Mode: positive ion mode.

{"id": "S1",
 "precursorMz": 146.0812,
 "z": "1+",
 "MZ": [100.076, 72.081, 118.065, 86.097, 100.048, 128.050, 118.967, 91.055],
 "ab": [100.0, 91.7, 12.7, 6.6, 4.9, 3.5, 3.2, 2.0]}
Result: Ion C6H12NO3+, likely [M+H]+ of C6H11NO3; structure open. Likely class: Carboxylic acids and derivatives. tR 7.8 min.
Peak assignments: 100.076: C5H10NO+ loss of CH2O2 | 72.081: C4H10N+ loss of C2H2O3

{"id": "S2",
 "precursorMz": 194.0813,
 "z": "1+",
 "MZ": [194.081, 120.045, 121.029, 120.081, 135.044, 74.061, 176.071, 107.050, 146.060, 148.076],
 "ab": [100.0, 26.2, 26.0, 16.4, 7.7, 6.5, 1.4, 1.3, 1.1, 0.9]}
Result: Ion formula C10H12NO3+; adduct and structure open. tR 7.9 min.
Peak assignments: 194.081: precursor | 176.071: C10H10NO2+ loss of H2O | 146.060: C9H8NO+ loss of CH4O2 | 135.044: C8H7O2+ loss of C2H5NO | 121.029: C7H5O2+ loss of C3H7NO | 120.081: C8H10N+ loss of C2H2O3 | 120.045: C7H6NO+ loss of C3H6O2 | 107.050: C7H7O+ loss of C3H5NO2 | 74.061: C3H8NO+

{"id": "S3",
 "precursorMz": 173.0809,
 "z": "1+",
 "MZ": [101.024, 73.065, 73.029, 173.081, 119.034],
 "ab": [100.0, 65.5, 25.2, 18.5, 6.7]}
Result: Ion formula C8H13O4+; adduct and structure open. tR 8.0 min.
Peak assignments: 173.081: precursor | 119.034: C4H7O4+ loss of C4H6 | 101.024: C4H5O3+ loss of C4H8O | 73.065: C4H9O+ | 73.029: C3H5O2+

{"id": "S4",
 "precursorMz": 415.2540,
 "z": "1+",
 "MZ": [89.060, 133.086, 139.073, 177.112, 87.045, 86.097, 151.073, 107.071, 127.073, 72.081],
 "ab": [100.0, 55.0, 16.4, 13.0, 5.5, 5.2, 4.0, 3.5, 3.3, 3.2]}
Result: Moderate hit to Nonaethylene glycol, OCCOCCOCCOCCOCCOCCOCCOCCOCCO; C18H38O10 as [M+H]+. The formula is firmer than the structure. tR 8.2 min.
Peak assignments: 177.112: C8H17O4+ | 133.086: C6H13O3+ | 107.071: C4H11O3+ | 89.060: C4H9O2+ | 87.045: C4H7O2+

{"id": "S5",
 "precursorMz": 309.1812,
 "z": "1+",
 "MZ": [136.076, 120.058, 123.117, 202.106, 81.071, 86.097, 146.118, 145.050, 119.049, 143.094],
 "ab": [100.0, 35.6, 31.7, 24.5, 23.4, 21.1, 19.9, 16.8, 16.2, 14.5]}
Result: Ion C16H25N2O4+, likely [M+H]+ of C16H24N2O4; structure open. tR 8.1 min.
Peak assignments: 146.118: C7H16NO2+ | 145.050: C6H9O4+ | 136.076: C8H10NO+ | 123.117: C9H15+ | 120.058: C8H8O+• | 119.049: C8H7O+ | 86.097: C5H12N+ | 81.071: C6H9+

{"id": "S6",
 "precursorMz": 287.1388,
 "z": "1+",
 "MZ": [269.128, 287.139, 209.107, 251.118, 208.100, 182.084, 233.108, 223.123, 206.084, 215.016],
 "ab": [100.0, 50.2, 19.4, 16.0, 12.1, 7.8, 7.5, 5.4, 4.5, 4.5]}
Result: Ion C16H19N2O3+, likely [M+H]+ of C16H18N2O3; structure open. tR 7.9 min.
Peak assignments: 287.139: precursor | 269.128: C16H17N2O2+ loss of H2O | 251.118: C16H15N2O+ loss of 2 H2O | 233.108: C16H13N2+ loss of 3 H2O | 223.123: C15H15N2+ loss of CH2O2 + H2O | 209.107: C14H13N2+ loss of C2H6O3 | 208.100: C14H12N2+•
Chance of each structure for C16H18N2O3 [M+H]+: 0.07 5-(9H-pyrido[3,4-b]indol-1-yl)pentane-1,2,5-triol, OCC(O)CCC(O)c1nccc2c1[nH]c1ccccc12 (in silico) | 0.05 CC(C(O)CO)C(O)c1nccc2c1[nH]c1ccccc12 (in silico) | 0.03 OCC(O)C(O)CCc1nccc2c1[nH]c1ccccc12 (in silico) | 0.85 something else

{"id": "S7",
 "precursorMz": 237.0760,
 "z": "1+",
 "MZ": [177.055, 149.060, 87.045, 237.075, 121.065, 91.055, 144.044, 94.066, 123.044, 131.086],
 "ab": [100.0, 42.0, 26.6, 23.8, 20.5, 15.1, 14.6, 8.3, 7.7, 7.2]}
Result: Ion formula C12H13O5+; adduct and structure open. tR 8.1 min.
Peak assignments: 237.075: precursor | 177.055: C10H9O3+ loss of C2H4O2 | 149.060: C9H9O2+ loss of C3H4O3 | 131.086: C10H11+ | 123.044: C7H7O2+ | 121.065: C8H9O+ | 91.055: C7H7+ | 87.045: C4H7O2+

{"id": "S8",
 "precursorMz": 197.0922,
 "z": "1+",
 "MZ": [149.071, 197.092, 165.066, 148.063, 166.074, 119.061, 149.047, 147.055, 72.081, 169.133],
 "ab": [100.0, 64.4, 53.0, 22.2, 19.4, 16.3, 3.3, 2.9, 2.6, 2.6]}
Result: Ion C9H13N2O3+, likely [M+H]+ of C9H12N2O3; structure open. tR 7.5 min.
Peak assignments: 197.092: precursor | 166.074: C8H10N2O2+• | 165.066: C8H9N2O2+ loss of CH4O | 149.071: C8H9N2O+ loss of CH4O2 | 148.063: C8H8N2O+• | 119.061: C7H7N2+ loss of C2H6O3
Chance of each structure for C9H12N2O3 [M+H]+: 0.41 CON=Cc1c(CO)cnc(C)c1O | 0.59 something else

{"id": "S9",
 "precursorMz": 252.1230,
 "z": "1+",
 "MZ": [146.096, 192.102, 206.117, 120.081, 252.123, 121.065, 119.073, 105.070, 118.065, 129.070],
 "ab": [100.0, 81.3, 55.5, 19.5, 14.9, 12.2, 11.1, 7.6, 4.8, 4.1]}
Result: Ion C13H18NO4+, likely [M+H]+ of C13H17NO4; structure open. Likely class: Carboxylic acids and derivatives. tR 8.3 min.
Peak assignments: 252.123: precursor | 206.117: C12H16NO2+ loss of CH2O2 | 192.102: C11H14NO2+ loss of C2H4O2 | 146.096: C10H12N+ | 129.070: C10H9+ | 121.065: C8H9O+ | 120.081: C8H10N+ | 119.073: C8H9N+• | 118.065: C8H8N+ | 105.070: C8H9+
Chance of each structure for C13H17NO4 [M+H]+: 0.10 COC(=O)C(C)NC(Cc1ccccc1)C(=O)O (in silico) | 0.08 1-methyl hydrogen 3-phenyl-2(s),2'(s)-iminodipropionate, COC(=O)C(Cc1ccccc1)NC(C)C(=O)O | 0.04 CC(CC(=O)O)NC(Cc1ccccc1)C(=O)O (in silico) | 0.78 something else

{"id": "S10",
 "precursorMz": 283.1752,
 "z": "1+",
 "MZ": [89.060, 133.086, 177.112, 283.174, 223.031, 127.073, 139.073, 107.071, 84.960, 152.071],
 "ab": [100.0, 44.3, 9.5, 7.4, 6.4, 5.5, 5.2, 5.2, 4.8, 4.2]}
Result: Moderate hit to Hexaethylene glycol, OCCOCCOCCOCCOCCOCCO; C12H26O7 as [M+H]+. The formula is firmer than the structure. tR 7.9 min.
Peak assignments: 283.174: precursor | 177.112: C8H17O4+ | 133.086: C6H13O3+ | 89.060: C4H9O2+

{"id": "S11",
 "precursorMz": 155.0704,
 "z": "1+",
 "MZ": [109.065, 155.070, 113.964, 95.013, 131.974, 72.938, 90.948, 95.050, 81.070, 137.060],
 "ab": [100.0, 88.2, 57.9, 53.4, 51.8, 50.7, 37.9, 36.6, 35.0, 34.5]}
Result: Ion formula C8H11O3+; adduct and structure open. tR 8.3 min.
Peak assignments: 155.070: precursor | 137.060: C8H9O2+ loss of H2O | 109.065: C7H9O+ loss of CH2O2 | 95.050: C6H7O+ loss of C2H4O2 | 95.013: C5H3O2+ loss of C3H8O | 81.070: C6H9+ loss of C2H2O3

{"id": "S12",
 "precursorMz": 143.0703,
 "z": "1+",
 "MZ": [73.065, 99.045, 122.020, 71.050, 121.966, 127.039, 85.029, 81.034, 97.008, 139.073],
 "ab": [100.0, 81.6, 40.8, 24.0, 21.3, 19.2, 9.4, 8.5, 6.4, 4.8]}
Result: Ion formula C7H11O3+; adduct and structure open. tR 7.5 min.
Peak assignments: 127.039: C6H7O3+ loss of CH4 | 99.045: C5H7O2+ loss of C2H4O | 85.029: C4H5O2+ loss of C3H6O | 81.034: C5H5O+ loss of C2H6O2 | 73.065: C4H9O+ loss of C3H2O2 | 71.050: C4H7O+ loss of C3H4O2

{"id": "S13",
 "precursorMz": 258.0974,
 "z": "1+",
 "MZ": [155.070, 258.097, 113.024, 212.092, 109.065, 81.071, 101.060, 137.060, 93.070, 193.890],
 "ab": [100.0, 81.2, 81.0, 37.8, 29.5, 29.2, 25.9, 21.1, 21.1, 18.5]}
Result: Ion formula probably C11H16NO6+. tR 7.9 min.
Peak assignments: 258.097: precursor | 212.092: C10H14NO4+ loss of CH2O2 | 155.070: C8H11O3+ | 137.060: C8H9O2+ | 113.024: C5H5O3+ | 109.065: C7H9O+ | 101.060: C5H9O2+ | 93.070: C7H9+ | 81.071: C6H9+

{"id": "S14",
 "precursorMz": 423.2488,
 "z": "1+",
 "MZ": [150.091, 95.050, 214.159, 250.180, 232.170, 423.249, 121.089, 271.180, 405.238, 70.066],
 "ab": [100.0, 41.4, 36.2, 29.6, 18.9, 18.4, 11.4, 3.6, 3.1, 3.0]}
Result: Ion formula probably C22H35N2O6+. tR 8.2 min.
Peak assignments: 423.249: precursor | 250.180: C15H24NO2+ | 232.170: C15H22NO+ | 214.159: C15H20N+ | 150.091: C9H12NO+ | 121.089: C8H11N+• | 95.050: C6H7O+

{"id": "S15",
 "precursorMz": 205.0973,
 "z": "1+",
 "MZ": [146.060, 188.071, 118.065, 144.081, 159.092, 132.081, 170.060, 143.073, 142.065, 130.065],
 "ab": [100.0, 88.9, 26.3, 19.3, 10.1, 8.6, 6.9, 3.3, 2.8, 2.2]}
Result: [M+H]+, C11H12N2O2, NC(Cc1c[nH]c2ccccc12)C(=O)O, Tryptophan [level 2] Ambiguous: O=C(O)CNCc1c[nH]c2ccccc12 fits too. tR 7.6 min.
Peak assignments: 188.071: C11H10NO2+ loss of NH3 | 170.060: C11H8NO+ loss of H2O + NH3 | 159.092: C10H11N2+ loss of CH2O2 | 146.060: C9H8NO+ loss of C2H5NO | 144.081: C10H10N+ loss of CH3NO2 | 142.065: C10H8N+ loss of CH5NO2 | 132.081: C9H10N+ loss of C2H3NO2 | 130.065: C9H8N+ loss of C2H5NO2 | 118.065: C8H8N+ loss of C3H5NO2

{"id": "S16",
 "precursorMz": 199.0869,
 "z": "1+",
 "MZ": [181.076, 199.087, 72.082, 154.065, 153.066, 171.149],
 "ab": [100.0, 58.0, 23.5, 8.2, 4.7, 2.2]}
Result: Ion C12H11N2O+, likely [M+H]+ of C12H10N2O; structure open. tR 7.9 min.
Peak assignments: 199.087: precursor | 181.076: C12H9N2+ loss of H2O | 154.065: C11H8N+ loss of CH3NO
Chance of each structure for C12H10N2O [M+H]+: 0.06 OCc1nccc2c1[nH]c1ccccc12 | 0.04 9H-pyrido[3,4-b]indol-3-ylmethanol, OCc1cc2c(cn1)[nH]c1ccccc12 | 0.90 something else

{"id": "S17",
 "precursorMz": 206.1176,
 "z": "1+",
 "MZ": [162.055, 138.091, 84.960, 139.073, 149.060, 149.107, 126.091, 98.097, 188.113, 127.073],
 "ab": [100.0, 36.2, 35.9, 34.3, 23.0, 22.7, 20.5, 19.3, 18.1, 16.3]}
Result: Ion formula C12H16NO2+; adduct and structure open. Possibly formed in the source. tR 8.3 min.
Peak assignments: 162.055: C9H8NO2+ loss of C3H8 | 149.060: C9H9O2+ loss of C3H7N | 138.091: C8H12NO+ loss of C4H4O | 126.091: C7H12NO+ loss of C5H4O | 98.097: C6H12N+

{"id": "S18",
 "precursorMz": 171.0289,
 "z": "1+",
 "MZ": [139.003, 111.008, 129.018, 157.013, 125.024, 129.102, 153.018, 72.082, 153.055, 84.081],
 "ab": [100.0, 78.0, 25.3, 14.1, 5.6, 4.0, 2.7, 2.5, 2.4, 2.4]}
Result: Ion C7H7O5+, likely [M+H]+ of C7H6O5; structure open. tR 7.5 min.
Peak assignments: 157.013: C6H5O5+ loss of CH2 | 129.018: C5H5O4+ loss of C2H2O | 125.024: C6H5O3+ loss of CH2O2 | 111.008: C5H3O3+ loss of C2H4O2
Chance of each structure: 0.18 methyl 2-(2,5-dioxofuran-3-yl)acetate, COC(=O)CC1=CC(=O)OC1=O as [M+H]+ | 0.03 2-hydroxy-2-(2-methoxy-2-oxoethyl)butanedioic acid, COC(=O)CC(O)(CC(=O)O)C(=O)O as [M+H-2H2O]+ | 0.79 something else

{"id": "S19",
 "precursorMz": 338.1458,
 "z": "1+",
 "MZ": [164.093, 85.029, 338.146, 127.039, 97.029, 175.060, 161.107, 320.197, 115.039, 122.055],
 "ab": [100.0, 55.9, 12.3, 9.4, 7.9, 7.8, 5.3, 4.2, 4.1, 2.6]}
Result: Ion C14H20N5O5+, likely [M+H]+ of C14H19N5O5; structure open. tR 8.1 min.
Peak assignments: 338.146: precursor | 175.060: C7H11O5+ | 161.107: C10H13N2+ | 127.039: C6H7O3+ | 115.039: C5H7O3+ | 97.029: C5H5O2+ | 85.029: C4H5O2+

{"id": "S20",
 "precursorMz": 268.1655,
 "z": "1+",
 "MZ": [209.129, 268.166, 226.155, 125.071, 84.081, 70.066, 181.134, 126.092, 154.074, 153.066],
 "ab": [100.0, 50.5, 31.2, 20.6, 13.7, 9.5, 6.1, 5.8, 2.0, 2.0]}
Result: Ion C13H22N3O3+, likely [M+H]+ of C13H21N3O3; structure open. Likely class: Carboxylic acids and derivatives. tR 7.9 min.
Peak assignments: 268.166: precursor | 226.155: C11H20N3O2+ loss of C2H2O | 209.129: C11H17N2O2+ loss of C2H5NO | 181.134: C10H17N2O+ loss of C3H5NO2 | 126.092: C7H12NO+ | 125.071: C6H9N2O+ | 84.081: C5H10N+ | 70.066: C4H8N+
Chance of each structure for C13H21N3O3 [M+H]+: 0.21 CC(=O)NCCCCC1NC(=O)C2CCCN2C1=O (in silico) | 0.79 something else

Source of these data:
Source given for the study: Streptomyces
Acquired on: Q Exactive
Extract: methanol
Dataset: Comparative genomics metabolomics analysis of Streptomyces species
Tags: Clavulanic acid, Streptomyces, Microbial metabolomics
